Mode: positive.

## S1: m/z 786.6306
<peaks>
184.073 ... 999 C5H15NO4P+
339.289 ... 71 C21H39O3+
340.292 ... 97
341.295 ... 50
393.334 ... 61 C25H45O3+
394.339 ... 120
395.345 ... 107
396.354 ... 99
397.358 ... 68
645.617 ... 118 C43H81O3+
</peaks>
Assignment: Composition C45H89NO7P+; not identified further. Class: Glycerophospholipids. Confidence 0.97. RT = 63.3 min

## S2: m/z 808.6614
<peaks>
95.085 ... 25
184.073 ... 38
252.269 ... 221 C17H34N+
253.272 ... 23
264.269 ... 999 C18H34N+
265.272 ... 113
266.284 ... 22
282.279 ... 111 C18H36NO+
628.603 ... 22
630.618 ... 25
</peaks>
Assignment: Level 3: HexCer 18:1;O2/24:2 | C48H89NO8 | [M+H]+. RT = 60.4 min

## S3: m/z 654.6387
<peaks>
95.085 ... 126 C7H11+
97.101 ... 71 C7H13+
109.101 ... 85 C8H13+
111.117 ... 38
123.117 ... 37
127.075 ... 45 C7H11O2+
254.284 ... 144 C17H36N+
266.284 ... 878 C18H36N+
284.294 ... 999 C18H38NO+
352.358 ... 46 C23H46NO+
370.368 ... 98 C23H48NO2+
588.607 ... 30
618.618 ... 215 C41H80NO2+ (loss of 2 H2O)
636.628 ... 814 C41H82NO3+ (loss of H2O)
</peaks>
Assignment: Ion C41H84NO4+, likely [M+H]+ of C41H83NO4; structure open. Class: Sphingolipids. Confidence 0.99. RT = 62.5 min

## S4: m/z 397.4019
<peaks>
95.085 ... 215 C7H11+
97.101 ... 269 C7H13+
103.075 ... 462 C5H11O2+
109.101 ... 157 C8H13+
117.091 ... 231 C6H13O2+
121.101 ... 208 C9H13+
125.096 ... 183 C8H13O+
135.117 ... 250 C10H15+
139.112 ... 231 C9H15O+
149.132 ... 232 C11H17+
153.127 ... 192 C10H17O+
163.148 ... 168 C12H19+
215.200 ... 152 C13H27O2+
397.403 ... 999 C26H53O2+ precursor
</peaks>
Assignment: Best ion formula, uncertain: C26H53O2+. Confidence 0.85. RT = 61.3 min

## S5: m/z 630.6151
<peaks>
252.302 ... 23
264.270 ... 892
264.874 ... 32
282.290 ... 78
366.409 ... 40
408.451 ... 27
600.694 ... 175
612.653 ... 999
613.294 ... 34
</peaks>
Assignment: Level 3: Cer 18:1;O2/24:1 | C42H81NO3 | [M+H-H2O]+. RT = 63.8 min

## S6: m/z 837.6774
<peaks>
146.982 ... 421 C2H5NaO4P+
184.073 ... 81
632.634 ... 63
633.577 ... 51
654.615 ... 999
655.531 ... 50
655.624 ... 351
778.608 ... 575 C44H86NNaO6P+ (loss of C3H9N)
779.616 ... 222
</peaks>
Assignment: Ion C47H95N2NaO6P+, likely [M+Na]+ of C47H95N2O6P; structure open. Confidence 0.99. RT = 61.7 min

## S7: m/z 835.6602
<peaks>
146.982 ... 135 C2H5NaO4P+
184.073 ... 23
612.607 ... 28
630.618 ... 21
652.600 ... 999
653.604 ... 202
776.592 ... 308 C44H84NNaO6P+ (loss of C3H9N)
777.596 ... 70
835.667 ... 21 C47H93N2NaO6P+ precursor
</peaks>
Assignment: Ion C47H93N2NaO6P+, likely [M+Na]+ of C47H93N2O6P; structure open. Confidence 0.96. RT = 60.8 min

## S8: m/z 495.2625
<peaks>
327.079 ... 124 C18H16O4P+
328.082 ... 21
383.141 ... 545 C22H24O4P+
384.144 ... 112
439.204 ... 999 C26H32O4P+ (loss of C4H8)
440.207 ... 253
495.266 ... 835 C30H40O4P+ precursor
</peaks>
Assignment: Composition C30H40O4P+; not identified further. Confidence 1.00. RT = 58.8 min

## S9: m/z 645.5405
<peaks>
119.085 ... 68 C9H11+
133.101 ... 79 C10H13+
171.117 ... 70 C13H15+
175.148 ... 137 C13H19+
185.132 ... 82 C14H17+
189.164 ... 219 C14H21+
203.179 ... 386 C15H23+
245.226 ... 90 C18H29+
259.242 ... 195 C19H31+
269.226 ... 474 C20H29+
287.237 ... 999 C20H31O+
341.304 ... 664 C21H41O3+
361.273 ... 163 C23H37O3+
645.539 ... 124 C41H73O5+ precursor
</peaks>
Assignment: Ion C41H73O5+, likely [M+H]+ of C41H72O5; structure open. Confidence 1.00. RT = 61.8 min

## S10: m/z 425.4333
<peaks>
95.085 ... 240 C7H11+
97.101 ... 322 C7H13+
103.075 ... 493 C5H11O2+
109.101 ... 202 C8H13+
117.091 ... 221 C6H13O2+
121.101 ... 250 C9H13+
125.096 ... 256 C8H13O+
135.117 ... 305 C10H15+
139.112 ... 271 C9H15O+
149.132 ... 285 C11H17+
153.127 ... 224 C10H17O+
163.148 ... 210 C12H19+
229.216 ... 176 C14H29O2+
425.435 ... 999 C28H57O2+ precursor
</peaks>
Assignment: Composition C28H57O2+; not identified further. Confidence 0.98. RT = 63.8 min

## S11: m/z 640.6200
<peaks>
95.085 ... 32 C7H11+
254.284 ... 37 C17H36N+
266.284 ... 291 C18H36N+
284.294 ... 396 C18H38NO+
302.305 ... 21 C18H40NO2+
338.341 ... 25 C22H44NO+
356.352 ... 119 C22H46NO2+
604.602 ... 114 C40H78NO2+ (loss of 2 H2O)
622.612 ... 999 C40H80NO3+ (loss of H2O)
</peaks>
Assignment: Cer 40:0;O3, C40H81NO4, [M+H]+ (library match). Sum composition; the individual chains are not resolved. RT = 61.4 min

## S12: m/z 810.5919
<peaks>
146.982 ... 999 C2H5NaO4P+
184.073 ... 449
467.253 ... 48
605.550 ... 442 C39H73O4+
606.553 ... 104
627.532 ... 722
628.535 ... 168
751.524 ... 239 C41H77NaO8P+ (loss of C3H9N)
752.528 ... 60
810.598 ... 94 C44H86NNaO8P+ precursor
</peaks>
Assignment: Tentative: PC 36:1 (C44H86NO8P, [M+Na]+). RT = 58.3 min

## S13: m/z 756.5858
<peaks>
95.085 ... 38
97.101 ... 31
109.101 ... 28
121.101 ... 28
135.117 ... 30
149.132 ... 20
275.273 ... 21
292.299 ... 72 C20H38N+
293.284 ... 38
320.331 ... 21
339.289 ... 274 C21H39O3+
367.320 ... 999 C23H43O3+
390.277 ... 167 C20H41NO4P+
418.308 ... 46 C22H45NO4P+
</peaks>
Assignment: Composition C43H83NO7P+; not identified further. Confidence 0.99. RT = 60.5 min

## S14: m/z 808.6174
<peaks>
93.069 ... 78 C7H9+
95.085 ... 125 C7H11+
107.085 ... 72 C8H11+
109.101 ... 81 C8H13+
120.966 ... 196
121.101 ... 101 C9H13+
135.117 ... 67 C10H15+
146.982 ... 100
164.008 ... 191
184.073 ... 391 C5H15NO4P+
322.346 ... 202 C22H44N+
389.304 ... 999 C25H41O3+
417.336 ... 91 C27H45O3+
420.323 ... 221 C22H47NO4P+
</peaks>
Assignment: Composition C47H87NO7P+; not identified further. Confidence 1.00. RT = 63.0 min

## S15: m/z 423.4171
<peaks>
95.085 ... 186 C7H11+
97.101 ... 137 C7H13+
109.101 ... 150 C8H13+
111.116 ... 87 C8H15+
123.117 ... 103 C9H15+
125.096 ... 39 C8H13O+
135.117 ... 43 C10H15+
137.132 ... 53 C10H17+
139.112 ... 42 C9H15O+
149.132 ... 45 C11H17+
153.127 ... 42 C10H17O+
351.362 ... 42 C24H47O+ (loss of C4H8O)
369.372 ... 798 C24H49O2+ (loss of C4H6)
423.419 ... 999 C28H55O2+ precursor
</peaks>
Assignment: C28H55O2+ fits the precursor and fragments; [M+H]+ of C28H54O2. Structure not assigned. RT = 58.1 min

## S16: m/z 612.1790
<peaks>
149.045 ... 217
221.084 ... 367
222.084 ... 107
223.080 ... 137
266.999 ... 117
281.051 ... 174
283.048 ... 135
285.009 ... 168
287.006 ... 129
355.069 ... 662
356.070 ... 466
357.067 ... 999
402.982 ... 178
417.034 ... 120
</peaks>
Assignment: No confident match or formula. RT = 58.7 min

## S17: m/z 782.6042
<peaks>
95.085 ... 90 C7H11+
109.101 ... 54 C8H13+
146.982 ... 181
184.073 ... 145 C5H15NO4P+
294.315 ... 82 C20H40N+
322.347 ... 54 C22H44N+
337.273 ... 53 C21H37O3+
363.289 ... 645 C23H39O3+
391.320 ... 999 C25H43O3+
392.292 ... 167 C20H43NO4P+
393.335 ... 72 C25H45O3+
420.323 ... 116 C22H47NO4P+
577.517 ... 76 C37H69O4+
599.500 ... 116 C39H67O4+
</peaks>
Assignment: Composition C45H85NO7P+; not identified further. Class: Glycerophospholipids. Confidence 0.97. RT = 62.0 min

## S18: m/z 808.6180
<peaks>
93.070 ... 204 C7H9+
95.085 ... 348 C7H11+
107.085 ... 153 C8H11+
109.101 ... 202 C8H13+
121.101 ... 192 C9H13+
135.117 ... 132 C10H15+
146.982 ... 505
184.073 ... 905 C5H15NO4P+
348.362 ... 319 C24H46N+
363.289 ... 999 C23H39O3+
364.292 ... 136
417.336 ... 115 C27H45O3+
446.339 ... 210 C24H49NO4P+
626.584 ... 249
</peaks>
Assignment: Composition C47H87NO7P+; not identified further. Confidence 0.98. RT = 62.0 min

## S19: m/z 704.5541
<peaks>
95.085 ... 32 C7H11+
109.101 ... 22 C8H13+
184.073 ... 116 C5H15NO4P+
239.237 ... 27 C16H31O+
257.247 ... 52 C16H33O2+
294.315 ... 75 C20H40N+
313.273 ... 999 C19H37O3+
341.305 ... 137 C21H41O3+
364.261 ... 22
392.292 ... 148 C20H43NO4P+
</peaks>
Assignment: PE O-34:1, C39H78NO7P, [M+H]+ (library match). RT = 60.6 min

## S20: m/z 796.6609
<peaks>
95.085 ... 21
120.966 ... 34
146.982 ... 118
164.008 ... 30
184.073 ... 223
252.269 ... 218 C17H34N+
253.272 ... 26
264.269 ... 999 C18H34N+
265.272 ... 132
266.284 ... 23
278.284 ... 23
282.279 ... 95 C18H36NO+
616.603 ... 21
618.619 ... 21
</peaks>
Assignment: Fragments are those of a hexosylceramide. Mass fits HexCer 18:1;O2/23:1, C47H89NO8, as [M+H]+. RT = 61.7 min

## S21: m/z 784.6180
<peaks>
95.085 ... 50 C7H11+
109.101 ... 40 C8H13+
135.117 ... 41 C10H15+
184.073 ... 143 C5H15NO4P+
339.289 ... 999 C21H39O3+
340.293 ... 168
348.362 ... 67 C24H46N+
367.320 ... 230 C23H43O3+
390.277 ... 82
395.352 ... 480 C25H47O3+
396.355 ... 94
418.308 ... 39
421.367 ... 97 C27H49O3+
446.339 ... 175 C24H49NO4P+
</peaks>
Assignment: [M+H]+ of PE O-40:3, C45H86NO7P. Confidence 0.99. RT = 63.0 min

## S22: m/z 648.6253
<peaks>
95.085 ... 106 C7H11+
97.101 ... 76 C7H13+
109.101 ... 104 C8H13+
111.116 ... 80 C8H15+
123.117 ... 87 C9H15+
252.093 ... 57
252.268 ... 156 C17H34N+
264.268 ... 999 C18H34N+
266.285 ... 110
282.278 ... 262 C18H36NO+
399.795 ... 59
592.560 ... 55
630.612 ... 67
645.279 ... 67
</peaks>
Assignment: Head-group and chain ions give ceramide: Cer 18:1;O2/24:1, C42H81NO3, [M+H]+. RT = 63.9 min

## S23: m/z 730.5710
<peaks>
95.085 ... 50 C7H11+
97.101 ... 41 C7H13+
109.101 ... 37
121.101 ... 35
135.117 ... 40
184.073 ... 59 C5H15NO4P+
266.284 ... 82 C18H36N+
293.284 ... 39
294.315 ... 54 C20H40N+
313.273 ... 76 C19H37O3+
339.289 ... 676 C21H39O3+
364.261 ... 159 C18H39NO4P+
367.320 ... 999 C23H43O3+
392.292 ... 99 C20H43NO4P+
</peaks>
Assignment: Composition C41H81NO7P+; not identified further. Confidence 0.99. RT = 60.2 min

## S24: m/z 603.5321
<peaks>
95.085 ... 359 C7H11+
97.101 ... 214 C7H13+
109.101 ... 259 C8H13+
111.117 ... 101 C8H15+
121.101 ... 254 C9H13+
123.117 ... 122 C9H15+
135.117 ... 244 C10H15+
149.132 ... 143 C11H17+
236.237 ... 141
247.242 ... 141 C18H31+
264.268 ... 115
265.253 ... 304 C18H33O+
287.237 ... 78 C20H31O+
603.532 ... 999 C39H71O4+ precursor
</peaks>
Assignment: Ion C39H71O4+, likely [M+H-H2O]+ of C39H72O5; structure open. Class: Glycerolipids. Confidence 0.95. RT = 61.8 min

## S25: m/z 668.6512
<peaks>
254.284 ... 22
266.284 ... 201 C18H36N+
284.294 ... 272 C18H38NO+
294.315 ... 22
302.305 ... 20
312.326 ... 30
384.383 ... 92 C24H50NO2+
632.633 ... 101 C42H82NO2+ (loss of 2 H2O)
650.644 ... 999 C42H84NO3+ (loss of H2O)
</peaks>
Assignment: Ion C42H86NO4+, likely [M+H]+ of C42H85NO4; structure open. Class: Sphingolipids. Confidence 1.00. RT = 63.4 min

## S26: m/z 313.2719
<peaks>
95.085 ... 85 C7H11+
97.101 ... 29 C7H13+
103.075 ... 12 C5H11O2+
109.101 ... 64 C8H13+
111.117 ... 12 C8H15+
123.117 ... 39 C9H15+
137.132 ... 15 C10H17+
151.148 ... 8 C11H19+
187.169 ... 7 C11H23O2+
221.227 ... 8 C16H29+ (loss of C3H8O3)
239.237 ... 41 C16H31O+ (loss of C3H6O2)
257.247 ... 111 C16H33O2+ (loss of C3H4O)
296.295 ... 14
313.273 ... 999 C19H37O3+ precursor
</peaks>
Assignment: Composition C19H37O3+; not identified further. Confidence 1.00. RT = 61.1 min

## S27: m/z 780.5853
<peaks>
91.054 ... 117 C7H7+
93.069 ... 96 C7H9+
95.085 ... 113 C7H11+
107.085 ... 98 C8H11+
119.085 ... 169 C9H11+
121.101 ... 112 C9H13+
129.054 ... 125 C6H9O3+
131.085 ... 78 C10H11+
133.101 ... 128 C10H13+
203.179 ... 213 C15H23+
322.346 ... 281 C22H44N+
361.273 ... 999 C23H37O3+
389.304 ... 254 C25H41O3+
420.323 ... 441 C22H47NO4P+
</peaks>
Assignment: Composition C45H83NO7P+; not identified further. Confidence 1.00. RT = 61.5 min

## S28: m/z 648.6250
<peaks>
95.085 ... 21
121.101 ... 25
252.268 ... 285 C17H34N+
264.268 ... 999 C18H34N+
282.279 ... 235 C18H36NO+
292.300 ... 36
384.383 ... 23
630.618 ... 88 C42H80NO2+ (loss of H2O)
648.628 ... 48 C42H82NO3+ precursor
</peaks>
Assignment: Head-group and chain ions give ceramide: Cer 18:1;O2/24:1, C42H81NO3, [M+H]+. Double-bond positions are not determined. RT = 62.8 min

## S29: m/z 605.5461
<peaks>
95.085 ... 491 C7H11+
97.101 ... 277 C7H13+
107.085 ... 51 C8H11+
109.101 ... 378 C8H13+
111.117 ... 147 C8H15+
121.101 ... 176 C9H13+
123.117 ... 195 C9H15+
135.117 ... 188 C10H15+
137.132 ... 92 C10H17+
149.132 ... 97 C11H17+
247.242 ... 89 C18H31+
265.252 ... 199 C18H33O+
267.268 ... 73 C18H35O+
605.550 ... 999 C39H73O4+ precursor
</peaks>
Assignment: Ion C39H73O4+, likely [M+H-H2O]+ of C39H74O5; structure open. Class: Glycerolipids. Confidence 0.95. RT = 63.5 min

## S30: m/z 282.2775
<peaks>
95.085 ... 66 C7H11+
97.101 ... 103 C7H13+
109.101 ... 64 C8H13+
111.117 ... 81 C8H15+
114.091 ... 88 C6H12NO+
121.101 ... 63 C9H13+
128.107 ... 69 C7H14NO+
135.117 ... 89 C10H15+
142.123 ... 54 C8H16NO+
149.132 ... 88 C11H17+
163.148 ... 59
247.242 ... 290 C18H31+ (loss of H2O + NH3)
265.253 ... 276 C18H33O+ (loss of NH3)
282.279 ... 999 C18H36NO+ precursor
</peaks>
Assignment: Composition C18H36NO+; not identified further. Confidence 1.00. RT = 61.9 min

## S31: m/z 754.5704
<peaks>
93.070 ... 24
95.085 ... 54 C7H11+
107.085 ... 23
109.101 ... 37
121.101 ... 30
135.117 ... 24
294.315 ... 80 C20H40N+
363.289 ... 999 C23H39O3+
364.260 ... 27
391.320 ... 159 C25H43O3+
392.292 ... 180 C20H43NO4P+
</peaks>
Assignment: Composition C43H81NO7P+; not identified further. Confidence 1.00. RT = 59.4 min

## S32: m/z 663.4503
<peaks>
439.203 ... 202 C26H32O4P+
495.265 ... 999 C30H40O4P+
551.328 ... 503 C34H48O4P+
607.390 ... 115 C38H56O4P+ (loss of C4H8)
</peaks>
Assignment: Level 2: Tris(2,4-di-tert-butylphenyl)phosphate | C42H63O4P | [M+H]+ | CC(C)(C)c1ccc(OP(=O)(Oc2ccc(C(C)(C)C)cc2C(C)(C)C)Oc2ccc(C(C)(C)C)cc2C(C)(C)C)c(C(C)(C)C)c1 No standard was run, so an isomer is possible. RT = 60.9 min

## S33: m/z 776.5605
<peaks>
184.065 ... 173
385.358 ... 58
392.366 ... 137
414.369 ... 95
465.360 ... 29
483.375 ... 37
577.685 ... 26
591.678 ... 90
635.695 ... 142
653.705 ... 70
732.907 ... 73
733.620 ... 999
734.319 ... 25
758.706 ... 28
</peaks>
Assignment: Not annotated. RT = 59.3 min

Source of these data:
Organism or sample type: Homo sapiens
Instrument: LTQ Orbitrap Velos
Run details: material: Calu-3 2B4 cells; treatment: icMERS-CoV infection; method: lipidomics, positive mode; time: 12 hours
Title: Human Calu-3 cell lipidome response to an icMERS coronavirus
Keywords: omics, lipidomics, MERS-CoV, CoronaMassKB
